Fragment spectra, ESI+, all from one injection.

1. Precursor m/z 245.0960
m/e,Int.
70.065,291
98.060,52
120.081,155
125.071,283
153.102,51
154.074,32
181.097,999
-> Ion C10H17N2O3S+, likely [M+H]+ of C10H16N2O3S; structure open. Confidence 1.00. It comes off at 1.7 min.
Peak formulas, by exact mass: m/z 70.065 C4H8N+ (C6H9NO3S lost); m/z 98.060 C5H8NO+ (C5H9NO2S lost); m/z 120.081 C8H10N+ (C2H7NO3S lost); m/z 125.071 C6H9N2O+ (C4H8O2S lost); m/z 153.102 C8H13N2O+ (C2H4O2S lost); m/z 181.097 C9H13N2O2+ (CH4OS lost)
Structure candidates for C10H16N2O3S [M+H]+, most likely first: 0.55 Cyclo(L-Pro-OMet), C[S+]([O-])CCC1NC(=O)C2CCCN2C1=O; 0.45 none of these

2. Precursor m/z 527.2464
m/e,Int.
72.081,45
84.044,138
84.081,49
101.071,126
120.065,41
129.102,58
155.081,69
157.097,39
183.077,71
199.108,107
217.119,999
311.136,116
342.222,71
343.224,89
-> Ion C22H35N6O9+, likely [M+H]+ of C22H34N6O9; structure open. Confidence 0.96. It comes off at 1.7 min.
Peak formulas, by exact mass: m/z 72.081 C4H10N+; m/z 84.044 C4H6NO+; m/z 84.081 C5H10N+; m/z 101.071 C4H9N2O+; m/z 120.065 C4H10NO3+; m/z 129.102 C6H13N2O+; m/z 155.081 C7H11N2O2+; m/z 183.077 C8H11N2O3+; m/z 199.108 C9H15N2O3+; m/z 217.119 C9H17N2O4+; m/z 311.136 C13H19N4O5+
Structure candidates for C22H34N6O9 [M+H]+, most likely first: 0.18 CC(NC(=O)C1CCC(=O)N1)C(=O)NC(CCC(N)=O)C(=O)N1CCCC1C(=O)NC(C(=O)O)C(C)O (in silico); 0.82 none of these

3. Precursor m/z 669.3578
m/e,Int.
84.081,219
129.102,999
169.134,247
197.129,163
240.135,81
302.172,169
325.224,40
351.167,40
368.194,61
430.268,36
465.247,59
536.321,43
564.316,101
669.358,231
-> Ion C29H49N8O10+, likely [M+H]+ of C29H48N8O10; structure open. Confidence 0.97. It comes off at 1.7 min.
Peak formulas, by exact mass: m/z 84.081 C5H10N+; m/z 129.102 C6H13N2O+; m/z 169.134 C9H17N2O+; m/z 197.129 C10H17N2O2+; m/z 240.135 C11H18N3O3+; m/z 368.194 C16H26N5O5+; m/z 536.321 C25H42N7O6+ (C4H7NO4 lost); m/z 669.358 C29H49N8O10+ precursor
Structure candidates for C29H48N8O10 [M+H]+, most likely first: 0.16 CC(C)C(NC(=O)C1CCCN1C(=O)C(CCCCN)NC(=O)C(CCC(N)=O)NC(=O)C1CCC(=O)N1)C(=O)NC(CO)C(=O)O (in silico); 0.84 none of these

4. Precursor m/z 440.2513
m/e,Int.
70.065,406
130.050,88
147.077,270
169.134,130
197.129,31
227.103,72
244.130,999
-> Ion C20H34N5O6+, likely [M+H]+ of C20H33N5O6; structure open. Confidence 1.00. It comes off at 1.7 min.
Peak formulas, by exact mass: m/z 70.065 C4H8N+; m/z 130.050 C5H8NO3+; m/z 147.077 C5H11N2O3+; m/z 169.134 C9H17N2O+; m/z 227.103 C10H15N2O4+; m/z 244.130 C10H18N3O4+ (C10H16N2O2 lost)
Structure candidates for C20H33N5O6 [M+H]+, most likely first: 0.22 CC(C)C(NC(=O)C1CCCN1)C(=O)N1CCCC1C(=O)NC(CCC(N)=O)C(=O)O (in silico); 0.78 none of these

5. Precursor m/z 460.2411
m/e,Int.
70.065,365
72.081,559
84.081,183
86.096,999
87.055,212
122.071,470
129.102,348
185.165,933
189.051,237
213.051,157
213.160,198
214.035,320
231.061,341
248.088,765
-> Ion C19H34N5O8+, likely [M+H]+ of C19H33N5O8; structure open. Confidence 0.96. It comes off at 1.7 min.
Peak formulas, by exact mass: m/z 70.065 C4H8N+; m/z 72.081 C4H10N+; m/z 84.081 C5H10N+; m/z 86.096 C5H12N+; m/z 87.055 C3H7N2O+; m/z 122.071 C6H8N3+; m/z 129.102 C6H13N2O+; m/z 185.165 C10H21N2O+; m/z 189.051 C6H9N2O5+; m/z 213.051 C8H9N2O5+; m/z 213.160 C11H21N2O2+; m/z 214.035 C8H8NO6+; m/z 231.061 C8H11N2O6+; m/z 248.088 C8H14N3O6+
Structure candidates for C19H33N5O8 [M+H]+, most likely first: 0.15 CCC(C)C(NC(=O)C(N)C(C)C)C(=O)NC(CC(N)=O)C(=O)NC(CC(=O)O)C(=O)O (in silico); 0.03 CC(C)CC(NC(=O)C(N)C(C)C)C(=O)NC(CC(N)=O)C(=O)NC(CC(=O)O)C(=O)O (in silico); 0.82 none of these

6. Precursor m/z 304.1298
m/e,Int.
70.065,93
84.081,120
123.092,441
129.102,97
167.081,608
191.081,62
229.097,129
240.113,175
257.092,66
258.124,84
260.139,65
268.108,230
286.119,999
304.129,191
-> Ion C15H18N3O4+, likely [M+H]+ of C15H17N3O4; structure open. Confidence 0.86. It comes off at 1.8 min.
Peak formulas, by exact mass: m/z 70.065 C4H8N+; m/z 84.081 C5H10N+; m/z 123.092 C7H11N2+ (C8H7NO4 lost); m/z 129.102 C6H13N2O+ (C9H5NO3 lost); m/z 167.081 C8H11N2O2+ (C7H7NO2 lost); m/z 191.081 C10H11N2O2+ (C5H7NO2 lost); m/z 229.097 C13H13N2O2+ (C2H5NO2 lost); m/z 240.113 C14H14N3O+ (CH2O2 + H2O lost); m/z 257.092 C14H13N2O3+ (CH5NO lost); m/z 258.124 C14H16N3O2+ (CH2O2 lost); m/z 260.139 C14H18N3O2+ (CO2 lost); m/z 268.108 C15H14N3O2+ (2 H2O lost); m/z 286.119 C15H16N3O3+ (H2O lost); m/z 304.129 C15H18N3O4+ precursor

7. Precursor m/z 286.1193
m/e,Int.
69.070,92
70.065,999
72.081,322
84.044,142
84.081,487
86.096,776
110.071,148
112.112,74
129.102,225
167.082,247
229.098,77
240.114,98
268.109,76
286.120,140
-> The ion is C15H16N3O3+. Another ion of the same compound would help confirm this. Confidence 0.98. Co-elutes with scan 6, which gives this ion as a fragment: possibly formed in the source. It comes off at 1.8 min.
Peak formulas, by exact mass: m/z 69.070 C5H9+; m/z 70.065 C4H8N+; m/z 72.081 C4H10N+; m/z 84.044 C4H6NO+; m/z 84.081 C5H10N+; m/z 110.071 C5H8N3+ (C10H8O3 lost); m/z 167.082 C8H11N2O2+ (C7H5NO lost); m/z 229.098 C13H13N2O2+ (C2H3NO lost); m/z 240.114 C14H14N3O+ (CH2O2 lost); m/z 286.120 C15H16N3O3+ precursor

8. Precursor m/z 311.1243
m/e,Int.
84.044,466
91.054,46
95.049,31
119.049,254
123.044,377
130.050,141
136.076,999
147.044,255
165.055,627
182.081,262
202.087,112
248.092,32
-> C14H18N2O6, seen as [M+H]+. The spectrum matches Glutamyltyrosine, NC(CCC(=O)NC(Cc1ccc(O)cc1)C(=O)O)C(=O)O (MSI level 2). It comes off at 1.8 min.
Peak formulas, by exact mass: m/z 84.044 C4H6NO+; m/z 91.054 C7H7+ benzyl/tropylium; m/z 95.049 C6H7O+ (*c1ccc(O)cc1); m/z 119.049 C8H7O+ (C6H12N2O5 lost); m/z 123.044 C7H7O2+ (C7H12N2O4 lost); m/z 130.050 C5H8NO3+ (*C(=O)CCC(N)C(=O)O); m/z 136.076 C8H10NO+ tyrosine immonium; m/z 147.044 C9H7O2+ (C5H12N2O4 lost); m/z 165.055 C9H9O3+ (*C(Cc1ccc(O)cc1)C(=O)O); m/z 182.081 C9H12NO3+ (*NC(Cc1ccc(O)cc1)C(=O)O); m/z 202.087 C12H12NO2+ (C2H7NO4 lost); m/z 248.092 C13H14NO4+ (CH5NO2 lost)

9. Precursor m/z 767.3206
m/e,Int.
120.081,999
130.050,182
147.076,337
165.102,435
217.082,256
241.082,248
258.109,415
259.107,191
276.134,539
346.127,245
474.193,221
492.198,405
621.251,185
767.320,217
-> Ion C32H47N8O14+, likely [M+H]+ of C32H46N8O14; structure open. Confidence 0.96. It comes off at 1.8 min.
Peak formulas, by exact mass: m/z 120.081 C8H10N+; m/z 130.050 C5H8NO3+; m/z 147.076 C5H11N2O3+; m/z 165.102 C9H13N2O+; m/z 217.082 C8H13N2O5+; m/z 241.082 C10H13N2O5+; m/z 258.109 C10H16N3O5+; m/z 259.107 C14H15N2O3+; m/z 276.134 C14H18N3O3+; m/z 346.127 C14H16N7O4+; m/z 474.193 C16H32N3O13+; m/z 492.198 C23H30N3O9+; m/z 621.251 C27H37N6O11+ (C5H10N2O3 lost); m/z 767.320 C32H47N8O14+ precursor
Structure candidates for C32H46N8O14 [M+H]+, most likely first: 0.48 NC(=O)CCC(NC(=O)C(CCC(=O)O)NC(=O)C(CCC(=O)O)NC(=O)C(CO)NC(=O)C(CCC(N)=O)NC(=O)C(N)Cc1ccccc1)C(=O)O; 0.52 none of these

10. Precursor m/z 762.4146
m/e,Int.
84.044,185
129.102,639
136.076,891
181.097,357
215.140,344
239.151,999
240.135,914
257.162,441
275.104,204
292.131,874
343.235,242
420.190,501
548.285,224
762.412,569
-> Ion C35H56N9O10+, likely [M+H]+ of C35H55N9O10; structure open. Class: Polypeptides. Confidence 0.90. It comes off at 1.8 min.
Peak formulas, by exact mass: m/z 84.044 C4H6NO+; m/z 129.102 C6H13N2O+; m/z 136.076 C8H10NO+; m/z 181.097 C9H13N2O2+; m/z 215.140 C10H19N2O3+; m/z 239.151 C11H19N4O2+; m/z 240.135 C11H18N3O3+; m/z 275.104 C15H11N6+; m/z 292.131 C15H14N7+; m/z 762.412 C35H56N9O10+ precursor
Structure candidates for C35H55N9O10 [M+H]+, most likely first: 0.21 CC(C)C(NC(=O)C1CCCN1C(=O)C(CCCCN)NC(=O)C(CCC(N)=O)NC(=O)C(CCC(N)=O)NC(=O)C(N)Cc1ccc(O)cc1)C(=O)O (in silico); 0.79 none of these

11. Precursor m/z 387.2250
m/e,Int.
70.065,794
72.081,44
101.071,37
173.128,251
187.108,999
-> Ion C17H31N4O6+, likely [M+H]+ of C17H30N4O6; structure open. Confidence 1.00. It comes off at 1.8 min.
Peak formulas, by exact mass: m/z 70.065 C4H8N+; m/z 72.081 C4H10N+; m/z 173.128 C8H17N2O2+; m/z 187.108 C8H15N2O3+
Structure candidates for C17H30N4O6 [M+H]+, most likely first: 0.21 CC(NC(=O)C1CCCN1C(=O)C(NC(=O)C(N)C(C)O)C(C)C)C(=O)O (in silico); 0.79 none of these

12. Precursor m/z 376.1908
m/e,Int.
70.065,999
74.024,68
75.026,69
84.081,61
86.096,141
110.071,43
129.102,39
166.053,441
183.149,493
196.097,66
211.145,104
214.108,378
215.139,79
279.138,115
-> Ion C16H30N3O5S+, likely [M+H]+ of C16H29N3O5S; structure open. Confidence 0.99. It comes off at 1.9 min.
Peak formulas, by exact mass: m/z 70.065 C4H8N+; m/z 74.024 C2H4NO2+; m/z 75.026 C3H7S+; m/z 84.081 C5H10N+; m/z 86.096 C5H12N+; m/z 110.071 C5H8N3+; m/z 166.053 C5H12NO3S+; m/z 183.149 C10H19N2O+ (C6H11NO4S lost); m/z 196.097 C10H14NO3+ (C6H16N2O2S lost); m/z 211.145 C11H19N2O2+ (C5H11NO3S lost); m/z 214.108 C10H16NO4+ (C6H14N2OS lost); m/z 215.139 C10H19N2O3+ (C6H11NO2S lost); m/z 279.138 C11H23N2O4S+ (C5H7NO lost)

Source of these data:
Species: Escherichia coli
MS platform: Orbitrap ID-X
Method: Orbitrap ID-X LC-MS/MS
Medium: M20
Extract: XAD resin
Project: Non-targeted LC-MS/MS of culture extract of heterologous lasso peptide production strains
